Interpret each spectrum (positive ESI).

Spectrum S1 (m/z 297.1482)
69.034:42[C4H5O+] 99.044:41[C5H7O2+ (loss of C14H14O)] 107.049:84[C7H7O+ (loss of C12H14O2)] 107.086:43[C8H11+ (loss of C11H10O3)] 109.065:52[C7H9O+ (loss of C12H12O2)] 111.080:42[C7H11O+ (loss of C12H10O2)] 125.096:80 131.049:81[C9H7O+ (loss of C10H14O2)] 132.057:50[C9H8O+•] 133.065:100[C9H9O+ (loss of C10H12O2)] 211.076:95[C14H11O2+ (loss of C5H10O)] 237.091:67[C16H13O2+ (loss of C3H8O)] 241.086:72[C15H13O3+ (loss of C4H8)] 279.138:95[C19H19O2+ (loss of H2O)]
Composition C19H21O3+; not identified further. Eluted at 3.6 min.

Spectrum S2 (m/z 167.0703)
71.049:5[C4H7O+ (loss of C5H4O2)] 79.054:7[C6H7+ (loss of C3H4O3)] 81.070:8[C6H9+ (loss of C3H2O3)] 93.070:11[C7H9+ (loss of C2H2O3)] 95.086:12[C7H11+ (loss of C2O3)] 106.065:6 107.086:21 109.065:8[C7H9O+ (loss of C2H2O2)] 121.065:5[C8H9O+ (loss of CH2O2)] 121.101:10 123.044:9[C7H7O2+ (loss of C2H4O)] 124.052:4[C7H8O2+•] 149.096:10 167.070:100[precursor]
Level 4: C9H11O3+. Eluted at 3.6 min.

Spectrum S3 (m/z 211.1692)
69.070:14[C5H9+ (loss of C8H14O2)] 81.070:18[C6H9+ (loss of C7H14O2)] 95.086:35[C7H11+ (loss of C6H12O2)] 107.086:28[C8H11+ (loss of C5H12O2)] 109.065:13[C7H9O+ (loss of C6H14O)] 109.101:100[C8H13+ (loss of C5H10O2)] 119.086:26 121.101:13 123.080:16 133.101:23 135.117:82[C10H15+ (loss of C3H8O2)] 137.096:20[C9H13O+ (loss of C4H10O)] 175.148:29[C13H19+ (loss of 2 H2O)] 193.159:21[C13H21O+ (loss of H2O)]
Composition C13H23O2+; not identified further. Eluted at 3.6 min.

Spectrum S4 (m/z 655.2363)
95.049:5[C6H7O+] 205.047:100[C9H10NaO4+] 218.055:11[C10H11NaO4+•] 232.071:22[C11H13NaO4+•] 245.077:6 249.073:6[C11H14NaO5+] 323.754:7 429.154:12 492.717:8 655.236:12[precursor]
Likely formula C32H40O13 ([M+Na]+, ion C32H40NaO13+). Eluted at 3.6 min.
Chance of each structure for C32H40O13 [M+Na]+: COc1cc(C(O)C(CO)Oc2c(OC)cc(C(O)C(CO)Oc3c(OC)cc(C=CCO)cc3OC)cc2OC)ccc1O (in silico): 0.08; COc1cc(C(O)C(CO)Oc2c(OC)cc(C=CCO)cc2OC)ccc1OC(CO)C(O)c1cc(OC)c(O)c(OC)c1 (in silico): 0.03; none of these: 0.89

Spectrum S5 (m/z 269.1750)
69.034:24[C4H5O+] 81.070:39[C6H9+ (loss of C9H16O4)] 93.070:35[C7H9+ (loss of C8H16O4)] 107.086:24[C8H11+ (loss of C7H14O4)] 109.065:33[C7H9O+ (loss of C8H16O3)] 119.086:30[C9H11+ (loss of C6H14O4)] 121.101:28 123.080:52 125.060:34[C7H9O2+ (loss of C8H16O2)] 137.096:29[C9H13O+ (loss of C6H12O3)] 145.101:38[C11H13+ (loss of C4H12O4)] 183.102:100[C10H15O3+ (loss of C5H10O)] 233.154:38[C15H21O2+ (loss of 2 H2O)] 251.212:27
Composition C15H25O4+; not identified further. Eluted at 3.6 min.

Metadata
Organism: Homo sapiens
Mass spectrometer: Q Exactive
Preparation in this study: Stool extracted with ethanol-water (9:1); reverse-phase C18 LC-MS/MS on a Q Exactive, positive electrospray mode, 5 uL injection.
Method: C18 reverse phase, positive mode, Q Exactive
Material: stool
Extract: ethanol-water (9:1)
Time: visit 2
Treatment: sleep restriction/sleep loss
Dataset: ONR Primary - Stool
Repository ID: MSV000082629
